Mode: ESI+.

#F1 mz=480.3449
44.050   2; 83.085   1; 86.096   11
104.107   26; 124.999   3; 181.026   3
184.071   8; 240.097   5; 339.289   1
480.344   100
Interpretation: Likely formula C24H50NO6P ([M+H]+, ion C24H51NO6P+). Class: Glycerophospholipids.
Peaks:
- m/z 44.050 C2H6N+
- m/z 83.085 C6H11+
- m/z 86.096 C5H12N+
- m/z 104.107 C5H14NO+
- m/z 124.999 C2H6O4P+
- m/z 181.026 C5H10O5P+
- m/z 339.289 C21H39O3+
- m/z 480.344 C24H51NO6P+ (precursor)

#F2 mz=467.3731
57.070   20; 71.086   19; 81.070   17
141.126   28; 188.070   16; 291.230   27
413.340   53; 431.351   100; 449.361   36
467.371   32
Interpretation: Best ion formula, uncertain: C28H51O5+.
Peaks:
- m/z 57.070 C4H9+
- m/z 81.070 C6H9+
- m/z 141.126 C9H17O+
- m/z 291.230 C19H31O2+
- m/z 413.340 C28H45O2+
- m/z 431.351 C28H47O3+
- m/z 449.361 C28H49O4+
- m/z 467.371 C28H51O5+ (precursor)

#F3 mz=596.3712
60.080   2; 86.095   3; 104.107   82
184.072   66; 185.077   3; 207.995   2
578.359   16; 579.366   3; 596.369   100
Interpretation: lysophosphatidylcholine; LPC 24:6; C32H54NO7P; [M+H]+.
Peaks:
- m/z 104.107 C5H14NO+
- m/z 184.072 C5H15NO4P+
- m/z 578.359 C32H53NO6P+
- m/z 596.369 C32H55NO7P+ (precursor)

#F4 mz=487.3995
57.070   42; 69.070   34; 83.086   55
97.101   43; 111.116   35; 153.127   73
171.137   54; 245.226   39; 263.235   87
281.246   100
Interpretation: Likely formula C28H54O6 ([M+H]+, ion C28H55O6+). Class: Fatty Acyls.
Candidates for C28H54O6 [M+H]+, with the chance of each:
- CCCCCCCCC(O)C(CCCCCCCC(=O)O)OC(=O)CC(C)CCCC(C)(C)O, p=0.14
- CCCCCCCCC(OC(=O)CC(C)CCCC(C)(C)O)C(O)CCCCCCCC(=O)O, p=0.08
- other, p=0.78
Peaks:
- m/z 57.070 C4H9+
- m/z 69.070 C5H9+
- m/z 83.086 C6H11+
- m/z 97.101 C7H13+
- m/z 111.116 C8H15+
- m/z 153.127 C10H17O+
- m/z 171.137 C10H19O2+
- m/z 245.226 C18H29+
- m/z 281.246 C18H33O2+

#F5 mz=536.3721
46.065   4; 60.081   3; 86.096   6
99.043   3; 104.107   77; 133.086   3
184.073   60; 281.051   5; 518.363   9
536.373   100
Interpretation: [M+H]+ of LPC 19:1, C27H54NO7P (rule-based lipid annotation). The chain is known only by its carbons and double bonds.
Peaks:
- m/z 46.065 C2H8N+
- m/z 86.096 C5H12N+
- m/z 104.107 C5H14NO+
- m/z 184.073 C5H15NO4P+
- m/z 536.373 C27H55NO7P+ (precursor)

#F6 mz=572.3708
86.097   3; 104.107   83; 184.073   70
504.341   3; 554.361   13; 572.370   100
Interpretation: [M+H]+ of LPC 22:4, C30H54NO7P (rule-based lipid annotation).
Peaks:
- m/z 104.107 C5H14NO+
- m/z 184.073 C5H15NO4P+
- m/z 554.361 C30H53NO6P+
- m/z 572.370 C30H55NO7P+ (precursor)

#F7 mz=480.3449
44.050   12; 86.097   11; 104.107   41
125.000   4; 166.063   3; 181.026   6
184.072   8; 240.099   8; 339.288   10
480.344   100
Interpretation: Likely formula C24H50NO6P ([M+H]+, ion C24H51NO6P+). Class: Glycerophospholipids.
Peaks:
- m/z 44.050 C2H6N+
- m/z 86.097 C5H12N+
- m/z 104.107 C5H14NO+
- m/z 125.000 C2H6O4P+
- m/z 166.063 C5H13NO3P+
- m/z 181.026 C5H10O5P+
- m/z 184.072 C5H15NO4P+
- m/z 240.099 C8H19NO5P+
- m/z 339.288 C21H39O3+
- m/z 480.344 C24H51NO6P+ (precursor)

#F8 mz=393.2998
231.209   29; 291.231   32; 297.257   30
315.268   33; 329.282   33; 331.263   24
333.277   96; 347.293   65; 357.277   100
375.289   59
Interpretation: Ion formula C24H41O4+; adduct and structure open.
Peaks:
- m/z 291.231 C19H31O2+
- m/z 297.257 C22H33+
- m/z 315.268 C22H35O+
- m/z 329.282 C23H37O+
- m/z 331.263 C22H35O2+
- m/z 333.277 C22H37O2+
- m/z 347.293 C23H39O2+
- m/z 357.277 C24H37O2+
- m/z 375.289 C24H39O3+

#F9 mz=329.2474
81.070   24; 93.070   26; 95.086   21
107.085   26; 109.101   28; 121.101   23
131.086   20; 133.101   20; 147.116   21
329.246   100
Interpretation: Ion formula C22H33O2+; adduct and structure open.
Peaks:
- m/z 81.070 C6H9+
- m/z 93.070 C7H9+
- m/z 95.086 C7H11+
- m/z 107.085 C8H11+
- m/z 109.101 C8H13+
- m/z 121.101 C9H13+
- m/z 131.086 C10H11+
- m/z 133.101 C10H13+
- m/z 147.116 C11H15+
- m/z 329.246 C22H33O2+ (precursor)

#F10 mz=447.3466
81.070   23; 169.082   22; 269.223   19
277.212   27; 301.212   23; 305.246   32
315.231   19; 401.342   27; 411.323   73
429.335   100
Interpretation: Ion formula C28H47O4+; adduct and structure open.
Peaks:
- m/z 81.070 C6H9+
- m/z 305.246 C20H33O2+
- m/z 315.231 C21H31O2+
- m/z 401.342 C27H45O2+
- m/z 411.323 C28H43O2+
- m/z 429.335 C28H45O3+

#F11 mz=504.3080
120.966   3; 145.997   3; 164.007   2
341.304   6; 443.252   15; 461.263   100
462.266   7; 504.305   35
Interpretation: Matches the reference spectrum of LPE 18:0: C23H48NO7P, ion [M+Na]+. Class: lysophosphatidylethanolamine.
Peaks:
- m/z 145.997 C2H6NNaO3P+
- m/z 164.007 C2H8NNaO4P+
- m/z 341.304 C21H41O3+
- m/z 443.252 C21H41NaO6P+
- m/z 461.263 C21H43NaO7P+
- m/z 504.305 C23H48NNaO7P+ (precursor)

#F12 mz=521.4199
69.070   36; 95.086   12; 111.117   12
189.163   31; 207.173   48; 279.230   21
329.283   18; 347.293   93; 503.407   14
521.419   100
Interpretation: Best ion formula, uncertain: C32H57O5+.
Peaks:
- m/z 69.070 C5H9+
- m/z 95.086 C7H11+
- m/z 111.117 C8H15+
- m/z 189.163 C14H21+
- m/z 207.173 C14H23O+
- m/z 329.283 C23H37O+
- m/z 347.293 C23H39O2+
- m/z 503.407 C32H55O4+
- m/z 521.419 C32H57O5+ (precursor)

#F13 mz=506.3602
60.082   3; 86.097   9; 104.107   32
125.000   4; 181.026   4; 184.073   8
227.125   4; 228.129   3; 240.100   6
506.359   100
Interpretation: [M+H]+ of LPC O-18:2, C26H52NO6P.
Peaks:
- m/z 86.097 C5H12N+
- m/z 104.107 C5H14NO+
- m/z 125.000 C2H6O4P+
- m/z 181.026 C5H10O5P+
- m/z 184.073 C5H15NO4P+
- m/z 506.359 C26H53NO6P+ (precursor)

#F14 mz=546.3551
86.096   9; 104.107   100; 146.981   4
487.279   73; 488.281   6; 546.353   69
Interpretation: [M+Na]+ of LPC 18:0, C26H54NO7P; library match, given at the level the spectrum supports. The spectrum gives chain length, not branching or attachment site. Class: lysophosphatidylcholine.
Peaks:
- m/z 86.096 C5H12N+
- m/z 104.107 C5H14NO+
- m/z 146.981 C2H5NaO4P+
- m/z 487.279 C23H45NaO7P+
- m/z 546.353 C26H54NNaO7P+ (precursor)

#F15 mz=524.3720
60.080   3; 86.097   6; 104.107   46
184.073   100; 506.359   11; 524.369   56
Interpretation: Fragments are those of a lysophosphatidylcholine. Mass fits LPC 18:0, C26H54NO7P, as [M+H]+. The spectrum gives chain length, not branching or attachment site.
Peaks:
- m/z 86.097 C5H12N+
- m/z 104.107 C5H14NO+
- m/z 184.073 C5H15NO4P+
- m/z 506.359 C26H53NO6P+
- m/z 524.369 C26H55NO7P+ (precursor)

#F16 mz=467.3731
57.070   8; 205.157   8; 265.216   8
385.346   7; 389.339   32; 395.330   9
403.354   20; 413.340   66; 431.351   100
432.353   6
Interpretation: Ion formula C28H51O5+; adduct and structure open.
Peaks:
- m/z 57.070 C4H9+
- m/z 205.157 C14H21O+
- m/z 265.216 C17H29O2+
- m/z 385.346 C27H45O+
- m/z 389.339 C26H45O2+
- m/z 395.330 C28H43O+
- m/z 413.340 C28H45O2+
- m/z 431.351 C28H47O3+

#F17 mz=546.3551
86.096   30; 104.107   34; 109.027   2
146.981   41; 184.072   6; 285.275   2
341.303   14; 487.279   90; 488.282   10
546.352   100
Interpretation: [M+Na]+ of LPC 18:0, C26H54NO7P; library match, given at the level the spectrum supports. Class: lysophosphatidylcholine.
Peaks:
- m/z 86.096 C5H12N+
- m/z 104.107 C5H14NO+
- m/z 146.981 C2H5NaO4P+
- m/z 341.303 C21H41O3+
- m/z 487.279 C23H45NaO7P+
- m/z 546.352 C26H54NNaO7P+ (precursor)

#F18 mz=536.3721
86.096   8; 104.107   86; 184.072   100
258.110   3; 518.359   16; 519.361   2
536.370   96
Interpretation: Lipid: LPC 19:1 (C27H54NO7P, [M+H]+). Double-bond position and branching are not determined.
Peaks:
- m/z 86.096 C5H12N+
- m/z 104.107 C5H14NO+
- m/z 184.072 C5H15NO4P+
- m/z 518.359 C27H53NO6P+
- m/z 536.370 C27H55NO7P+ (precursor)

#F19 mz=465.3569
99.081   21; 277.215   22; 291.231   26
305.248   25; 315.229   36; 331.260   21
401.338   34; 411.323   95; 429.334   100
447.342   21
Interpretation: Ion formula C28H49O5+; adduct and structure open.
Peaks:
- m/z 99.081 C6H11O+
- m/z 277.215 C18H29O2+
- m/z 291.231 C19H31O2+
- m/z 305.248 C20H33O2+
- m/z 411.323 C28H43O2+
- m/z 429.334 C28H45O3+

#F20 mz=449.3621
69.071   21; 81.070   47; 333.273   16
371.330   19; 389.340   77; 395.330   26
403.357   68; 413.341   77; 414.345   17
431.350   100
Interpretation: Ion formula C28H49O4+; adduct and structure open.
Peaks:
- m/z 69.071 C5H9+
- m/z 81.070 C6H9+
- m/z 371.330 C26H43O+
- m/z 389.340 C26H45O2+
- m/z 395.330 C28H43O+
- m/z 403.357 C27H47O2+
- m/z 413.341 C28H45O2+
- m/z 431.350 C28H47O3+

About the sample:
Sample origin: Homo sapiens
Acquired on: 6545 Q-TOF LC/MS
Dataset: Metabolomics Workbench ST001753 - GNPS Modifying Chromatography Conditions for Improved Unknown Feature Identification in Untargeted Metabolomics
Keywords: GNPS
